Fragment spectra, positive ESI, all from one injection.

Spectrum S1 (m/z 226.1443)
mz=79.0545; h=3 / mz=81.0702; h=29; assignment=C6H9+ / mz=84.0810; h=18; assignment=C5H10N+ / mz=98.0966; h=33; assignment=C6H12N+ / mz=99.0806; h=14; assignment=C6H11O+
mz=100.0758; h=3 / mz=110.0963; h=3 / mz=111.0441; h=4 / mz=114.0915; h=2 / mz=116.1072; h=20; assignment=C6H14NO+
mz=137.0596; h=4; assignment=C8H9O2+ / mz=164.1438; h=7; assignment=C11H18N+ / mz=166.0866; h=4 / mz=174.9859; h=6 / mz=180.1008; h=6
mz=183.1114; h=6 / mz=184.9696; h=45 / mz=194.1287; h=4 / mz=198.1493; h=100; assignment=C11H20NO2+ / mz=207.9855; h=4
mz=208.0970; h=9 / mz=208.1314; h=9 / mz=226.1440; h=44; assignment=C12H20NO3+ (precursor)
-> Ion formula C12H20NO3+; adduct and structure open. RT 3.0 min.

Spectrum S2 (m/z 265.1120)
mz=81.0450; h=5; assignment=C4H5N2+ / mz=82.0528; h=1 / mz=115.0453; h=3 / mz=116.0530; h=2; assignment=C5H10NS+ / mz=120.0810; h=1
mz=122.0714; h=38; assignment=C6H8N3+ / mz=123.0792; h=43; assignment=C6H9N3+• / mz=126.0374; h=2; assignment=C6H8NS+ / mz=137.0825; h=2 / mz=154.0433; h=1
mz=164.1063; h=1 / mz=174.1029; h=4; assignment=C10H12N3+ / mz=179.0640; h=4; assignment=C9H11N2S+ / mz=191.1295; h=4; assignment=C10H15N4+ / mz=203.1300; h=1
mz=219.1495; h=1 / mz=220.0908; h=20; assignment=C11H14N3S+ / mz=237.1173; h=20; assignment=C11H17N4S+ / mz=247.1046; h=1 / mz=247.1445; h=5
mz=265.1121; h=100; assignment=C12H17N4OS+ (precursor)
-> Ion formula C12H17N4OS+; adduct and structure open. RT 3.0 min.

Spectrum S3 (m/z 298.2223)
mz=87.0443; h=5; assignment=C4H7O2+ / mz=89.0599; h=100; assignment=C4H9O2+ / mz=103.0755; h=7; assignment=C5H11O2+ / mz=110.0714; h=5 / mz=123.0798; h=7; assignment=C8H11O+
mz=124.0874; h=7 / mz=133.0861; h=42; assignment=C6H13O3+ / mz=147.1019; h=11; assignment=C7H15O3+ / mz=151.0965; h=13; assignment=C6H15O4+ / mz=160.0553; h=3
mz=165.0774; h=3 / mz=167.0929; h=5 / mz=171.1180; h=2 / mz=177.1125; h=25 / mz=191.1278; h=2
mz=224.1286; h=3 / mz=235.1553; h=2 / mz=253.1649; h=72; assignment=C11H25O6+ / mz=275.1176; h=15 / mz=280.1184; h=7
mz=281.1079; h=2
-> Likely formula C13H28O6 ([M+NH4]+, ion C13H32NO6+). Class: Organooxygen compounds. RT 3.0 min.

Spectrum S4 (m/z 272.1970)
mz=83.0858; h=37; assignment=C6H11+ / mz=100.0759; h=4; assignment=C5H10NO+ / mz=100.1123; h=4; assignment=C6H14N+ / mz=111.0442; h=3 / mz=128.0709; h=7; assignment=C6H10NO2+
mz=128.1072; h=100; assignment=C7H14NO+ / mz=145.1338; h=17; assignment=C7H17N2O+ / mz=210.1494; h=2 / mz=227.1760; h=12; assignment=C12H23N2O2+ / mz=237.1603; h=4
mz=255.1707; h=92; assignment=C13H23N2O3+ / mz=272.1969; h=21; assignment=C13H26N3O3+ (precursor)
-> Ion formula C13H26N3O3+; adduct and structure open. RT 3.0 min.

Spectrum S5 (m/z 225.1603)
mz=81.0703; h=3 / mz=98.0966; h=100; assignment=C6H12N+ / mz=164.0711; h=4 / mz=181.0763; h=11 / mz=207.0777; h=2
mz=208.1336; h=3 / mz=225.1599; h=20; assignment=C12H21N2O2+ (precursor)
-> Ion formula C12H21N2O2+; adduct and structure open. RT 3.0 min.

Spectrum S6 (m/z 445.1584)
mz=99.0444; h=4; assignment=C5H7O2+ / mz=110.0715; h=26; assignment=C5H8N3+ / mz=113.0602; h=3 / mz=114.0678; h=17 / mz=122.0713; h=15; assignment=C6H8N3+
mz=123.0793; h=17 / mz=124.0873; h=6 / mz=137.0827; h=2 / mz=139.0981; h=19; assignment=C6H11N4+ / mz=144.0482; h=4; assignment=C6H10NOS+
mz=149.0829; h=2 / mz=154.0436; h=2 / mz=167.0931; h=8; assignment=C7H11N4O+ / mz=253.1121; h=64; assignment=C11H17N4OS+ / mz=263.0959; h=4; assignment=C12H15N4OS+
mz=281.1067; h=100; assignment=C12H17N4O2S+ / mz=314.0866; h=86; assignment=C15H13FN5S+ / mz=315.0943; h=99; assignment=C15H14FN5S+• / mz=427.1470; h=6; assignment=C19H20FN8OS+ / mz=445.1610; h=11; assignment=C19H22FN8O2S+ (precursor)
-> C19H22FN8O2S+ fits the precursor and fragments; [M+H]+ of C19H21FN8O2S. Structure not assigned. RT 3.1 min.

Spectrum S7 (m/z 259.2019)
mz=83.0495; h=2 / mz=83.0859; h=3 / mz=100.0758; h=2 / mz=100.1122; h=76; assignment=C6H14N+ / mz=111.0444; h=6; assignment=C6H7O2+
mz=114.0915; h=4; assignment=C6H12NO+ / mz=115.0756; h=3 / mz=117.1389; h=8; assignment=C6H17N2+ / mz=129.0550; h=3 / mz=143.0706; h=2
mz=182.1544; h=2 / mz=209.1652; h=19; assignment=C12H21N2O+ / mz=210.1492; h=6; assignment=C12H20NO2+ / mz=227.1757; h=7; assignment=C12H23N2O2+ / mz=259.2021; h=100; assignment=C13H27N2O3+ (precursor)
-> Likely formula C13H26N2O3 ([M+H]+, ion C13H27N2O3+). Class: Fatty Acyls. RT 3.1 min.
Possible structures for C13H26N2O3 [M+H]+ (probability): 45% methyl 6-(6-aminohexylamino)-6-oxohexanoate, COC(=O)CCCCC(=O)NCCCCCCN | 18% 7-(6-aminohexylamino)-7-oxoheptanoic acid, NCCCCCCNC(=O)CCCCCC(=O)O | 37% other

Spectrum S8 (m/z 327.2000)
mz=87.0443; h=3 / mz=89.0599; h=100; assignment=C4H9O2+ / mz=107.0704; h=3 / mz=133.0861; h=53; assignment=C6H13O3+ / mz=177.1125; h=10; assignment=C8H17O4+
mz=327.2032; h=6; assignment=C14H31O8+ (precursor)
-> C14H30O8, seen as [M+H]+; assigned to heptaethylene glycol, OCCOCCOCCOCCOCCOCCOCCO. RT 3.2 min.
Possible structures for C14H30O8 [M+H]+ (probability): 98% heptaethylene glycol, OCCOCCOCCOCCOCCOCCOCCO | 2% other

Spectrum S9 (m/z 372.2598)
mz=89.0599; h=100; assignment=C4H9O2+ / mz=100.1121; h=4 / mz=133.0861; h=93; assignment=C6H13O3+ / mz=177.1124; h=28; assignment=C8H17O4+ / mz=210.1491; h=7
mz=211.1530; h=12 / mz=221.1389; h=5 / mz=239.1490; h=5; assignment=C10H23O6+ / mz=283.1759; h=6; assignment=C12H27O7+ / mz=327.2018; h=79; assignment=C14H31O8+
mz=338.2155; h=5 / mz=355.2416; h=7 / mz=372.2629; h=10; assignment=C16H38NO8+ (precursor)
-> Likely formula C16H34O8 ([M+NH4]+, ion C16H38NO8+). RT 3.2 min.
Possible structures for C16H34O8 [M+NH4]+ (probability): 20% CCOCCOCCOCCOCCOCCOCCOCCO | 80% other

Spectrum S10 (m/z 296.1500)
mz=91.0543; h=2; assignment=C7H7+ / mz=93.0700; h=2; assignment=C7H9+ / mz=105.0702; h=4; assignment=C8H9+ / mz=107.0856; h=2; assignment=C8H11+ / mz=111.0807; h=2; assignment=C7H11O+
mz=131.0857; h=2; assignment=C10H11+ / mz=132.0807; h=4; assignment=C9H10N+ / mz=133.0648; h=3; assignment=C9H9O+ / mz=149.0965; h=15; assignment=C10H13O+ / mz=160.0757; h=4; assignment=C10H10NO+
mz=165.0913; h=15; assignment=C10H13O2+ / mz=176.1075; h=2; assignment=C11H14NO+ / mz=178.0863; h=4; assignment=C10H12NO2+ / mz=190.1226; h=3; assignment=C12H16NO+ / mz=191.1071; h=11; assignment=C12H15O2+
mz=192.1023; h=10; assignment=C11H14NO2+ / mz=206.0822; h=2; assignment=C11H12NO3+ / mz=208.1333; h=10; assignment=C12H18NO2+ / mz=218.1188; h=3; assignment=C13H16NO2+ / mz=222.1137; h=2; assignment=C12H16NO3+
mz=223.1328; h=3; assignment=C13H19O3+ / mz=232.1338; h=3; assignment=C14H18NO2+ / mz=238.1076; h=11; assignment=C12H16NO4+ / mz=250.1442; h=29; assignment=C14H20NO3+ / mz=254.1397; h=4; assignment=C13H20NO4+
mz=278.1409; h=3 / mz=278.1765; h=3 / mz=296.1496; h=100; assignment=C15H22NO5+ (precursor)
-> Likely formula C15H21NO5 ([M+H]+, ion C15H22NO5+). RT 3.2 min.

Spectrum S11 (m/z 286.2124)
mz=83.0858; h=5; assignment=C6H11+ / mz=100.0759; h=5; assignment=C5H10NO+ / mz=100.1123; h=34; assignment=C6H14N+ / mz=111.0444; h=4; assignment=C6H7O2+ / mz=128.0708; h=5; assignment=C6H10NO2+
mz=142.1230; h=100; assignment=C8H16NO+ / mz=159.1498; h=17; assignment=C8H19N2O+ / mz=182.1541; h=3 / mz=210.1493; h=23; assignment=C12H20NO2+ / mz=228.1598; h=16; assignment=C12H22NO3+
mz=241.0727; h=6 / mz=268.2012; h=3 / mz=269.1861; h=80; assignment=C14H25N2O3+ / mz=286.2121; h=27; assignment=C14H28N3O3+ (precursor)
-> Likely formula C14H27N3O3 ([M+H]+, ion C14H28N3O3+). RT 3.2 min.
Possible structures for C14H27N3O3 [M+H]+ (probability): 19% CC(=O)NCCCCCCNC(=O)CCCCC(N)=O (in silico) | 81% other

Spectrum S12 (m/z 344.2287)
mz=87.0442; h=3 / mz=89.0599; h=100; assignment=C4H9O2+ / mz=107.0704; h=2 / mz=133.0861; h=72; assignment=C6H13O3+ / mz=177.1124; h=18; assignment=C8H17O4+
mz=221.1389; h=2 / mz=239.1492; h=3 / mz=283.1753; h=4 / mz=327.2016; h=35; assignment=C14H31O8+
-> C14H30O8, seen as [M+NH4]+; assigned to heptaethylene glycol, OCCOCCOCCOCCOCCOCCOCCO. RT 3.2 min.
Possible structures for C14H30O8 [M+NH4]+ (probability): 96% heptaethylene glycol, OCCOCCOCCOCCOCCOCCOCCO | 4% other

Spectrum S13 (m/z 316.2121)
mz=81.0701; h=6; assignment=C6H9+ / mz=84.0811; h=4 / mz=100.0759; h=3 / mz=102.0916; h=100; assignment=C5H12NO+ / mz=115.0391; h=5; assignment=C5H7O3+
mz=116.0707; h=2 / mz=123.1170; h=22; assignment=C9H15+ / mz=128.1074; h=4 / mz=198.1487; h=4; assignment=C11H20NO2+ / mz=316.2139; h=51; assignment=C16H30NO5+ (precursor)
-> Likely formula C16H29NO5 ([M+H]+, ion C16H30NO5+). Class: Fatty Acyls. RT 3.3 min.
Possible structures for C16H29NO5 [M+H]+ (probability): 11% COC(=O)CCC(=O)OCCN1C(C)(C)CC(O)CC1(C)C | 3% CC1(C)CC(OC(=O)CCCC(=O)O)CC(C)(C)N1CCO (in silico) | 3% COC(=O)CCC(=O)OC1CC(C)(C)N(CCO)C(C)(C)C1 (in silico) | 83% other

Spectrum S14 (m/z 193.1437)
mz=81.0701; h=2 / mz=91.0543; h=5; assignment=C7H7+ / mz=99.0806; h=8; assignment=C6H11O+ / mz=105.0699; h=8; assignment=C8H9+ / mz=107.9598; h=2
mz=109.0647; h=2 / mz=115.0755; h=3 / mz=117.0912; h=100; assignment=C6H13O2+ / mz=119.0858; h=8 / mz=123.0806; h=3
mz=133.0648; h=5 / mz=133.1015; h=6 / mz=147.0811; h=10 / mz=147.1172; h=7 / mz=151.0755; h=5
mz=151.0866; h=2 / mz=151.1127; h=3 / mz=161.0708; h=2 / mz=165.0910; h=6 / mz=169.9747; h=2
mz=175.0751; h=9 / mz=175.1118; h=3
-> Likely formula C9H20O4 ([M+H]+, ion C9H21O4+). RT 3.3 min.

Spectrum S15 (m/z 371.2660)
mz=83.0857; h=2 / mz=100.0758; h=5; assignment=C5H10NO+ / mz=100.1122; h=14; assignment=C6H14N+ / mz=111.0442; h=8; assignment=C6H7O2+ / mz=128.0708; h=17; assignment=C6H10NO2+
mz=140.0708; h=5; assignment=C7H10NO2+ / mz=182.1543; h=23; assignment=C11H20NO+ / mz=209.1653; h=9; assignment=C12H21N2O+ / mz=210.1493; h=100; assignment=C12H20NO2+ / mz=227.1759; h=22; assignment=C12H23N2O2+
mz=228.1599; h=7; assignment=C12H22NO3+ / mz=244.2022; h=18; assignment=C12H26N3O2+ / mz=336.2284; h=8; assignment=C18H30N3O3+ / mz=337.2125; h=31 / mz=353.2554; h=3
mz=354.2395; h=38; assignment=C18H32N3O4+ / mz=371.2658; h=25; assignment=C18H35N4O4+ (precursor)
-> Ion formula C18H35N4O4+; adduct and structure open. RT 3.3 min.

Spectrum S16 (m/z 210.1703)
mz=99.0807; h=3 / mz=115.0755; h=4; assignment=C6H11O2+ / mz=117.0912; h=100; assignment=C6H13O2+ / mz=164.1068; h=3 / mz=175.1329; h=12; assignment=C9H19O3+
mz=182.1541; h=6 / mz=186.9644; h=13 / mz=192.1019; h=22 / mz=193.1438; h=28; assignment=C9H21O4+
-> Likely formula C9H20O4 ([M+NH4]+, ion C9H24NO4+). Class: Organooxygen compounds. RT 3.4 min.
Possible structures for C9H20O4 [M+NH4]+ (probability): 12% 1-[2-(2-hydroxypropoxy)propoxy]propan-2-ol, CC(O)COCC(C)OCC(C)O | 8% 3-[3-(3-hydroxypropoxy)propoxy]propan-1-ol, OCCCOCCCOCCCO | 80% other

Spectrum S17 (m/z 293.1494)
mz=110.0606; h=2 / mz=122.0600; h=3 / mz=124.0757; h=4; assignment=C7H10NO+ / mz=138.0915; h=3; assignment=C8H12NO+ / mz=150.0916; h=1
mz=159.1173; h=3 / mz=162.0913; h=4; assignment=C10H12NO+ / mz=187.1123; h=3 / mz=202.1237; h=2 / mz=229.1361; h=10
mz=230.1183; h=3 / mz=230.1407; h=2 / mz=231.1493; h=4; assignment=C14H19N2O+ / mz=233.1297; h=9; assignment=C13H17N2O2+ / mz=247.1458; h=9
mz=248.1288; h=4; assignment=C14H18NO3+ / mz=257.1308; h=2 / mz=258.1122; h=4; assignment=C15H16NO3+ / mz=261.1230; h=3; assignment=C14H17N2O3+ / mz=275.1393; h=72; assignment=C15H19N2O3+
mz=275.1722; h=3 / mz=276.1223; h=8 / mz=293.1494; h=100; assignment=C15H21N2O4+ (precursor)
-> Ion formula C15H21N2O4+; adduct and structure open. RT 3.4 min.

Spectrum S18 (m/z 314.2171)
mz=87.0442; h=6; assignment=C4H7O2+ / mz=89.0599; h=100; assignment=C4H9O2+ / mz=103.0753; h=6; assignment=C5H11O2+ / mz=107.0703; h=4 / mz=133.0861; h=72; assignment=C6H13O3+
mz=147.1019; h=6; assignment=C7H15O3+ / mz=151.0966; h=3 / mz=177.1125; h=9 / mz=191.1285; h=4 / mz=195.1231; h=9; assignment=C8H19O5+
mz=221.1391; h=3 / mz=239.1496; h=4 / mz=253.1109; h=3 / mz=268.0968; h=3 / mz=286.1093; h=3
mz=297.1907; h=27; assignment=C13H29O7+
-> Likely formula C13H28O7 ([M+NH4]+, ion C13H32NO7+). RT 3.4 min.

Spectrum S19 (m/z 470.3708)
mz=83.0854; h=1; assignment=C6H11+ / mz=100.0755; h=1 / mz=100.1122; h=30; assignment=C6H14N+ / mz=111.0441; h=2; assignment=C6H7O2+ / mz=117.1387; h=1
mz=127.0869; h=1 / mz=128.0708; h=3; assignment=C6H10NO2+ / mz=139.0865; h=2; assignment=C7H11N2O+ / mz=140.0703; h=1 / mz=182.1544; h=6; assignment=C11H20NO+
mz=209.1652; h=18; assignment=C12H21N2O+ / mz=210.1492; h=20; assignment=C12H20NO2+ / mz=226.1917; h=3; assignment=C12H24N3O+ / mz=227.1757; h=5; assignment=C12H23N2O2+ / mz=228.1602; h=1
mz=244.2022; h=5; assignment=C12H26N3O2+ / mz=326.2809; h=3; assignment=C18H36N3O2+ / mz=336.2289; h=3 / mz=337.2119; h=3 / mz=343.3078; h=5; assignment=C18H39N4O2+
mz=354.2400; h=1 / mz=435.3331; h=3; assignment=C24H43N4O3+ / mz=452.3598; h=3; assignment=C24H46N5O3+ / mz=453.3446; h=11; assignment=C24H45N4O4+ / mz=470.3708; h=100; assignment=C24H48N5O4+ (precursor)
-> Likely formula C24H47N5O4 ([M+H]+, ion C24H48N5O4+). RT 3.4 min.

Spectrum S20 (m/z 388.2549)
mz=87.0443; h=4; assignment=C4H7O2+ / mz=89.0599; h=100; assignment=C4H9O2+ / mz=107.0705; h=3 / mz=133.0861; h=68; assignment=C6H13O3+ / mz=177.1125; h=20; assignment=C8H17O4+
mz=221.1390; h=2 / mz=283.1750; h=4 / mz=327.2020; h=3 / mz=371.2285; h=26; assignment=C16H35O9+
-> C16H34O9, seen as [M+NH4]+; assigned to Octaethylene glycol, OCCOCCOCCOCCOCCOCCOCCOCCO. Class: Organooxygen compounds. RT 3.5 min.
Possible structures for C16H34O9 [M+NH4]+ (probability): 91% Octaethylene glycol, OCCOCCOCCOCCOCCOCCOCCOCCO | 9% other

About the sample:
MS platform: Q-Exactive
Preparation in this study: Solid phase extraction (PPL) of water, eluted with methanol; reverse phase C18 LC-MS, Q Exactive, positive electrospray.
Extract: filtered (DOM)
Run type: medium control
Material: culture dissolved organic matter
Data set: Pseudonitzschia Metabolomes
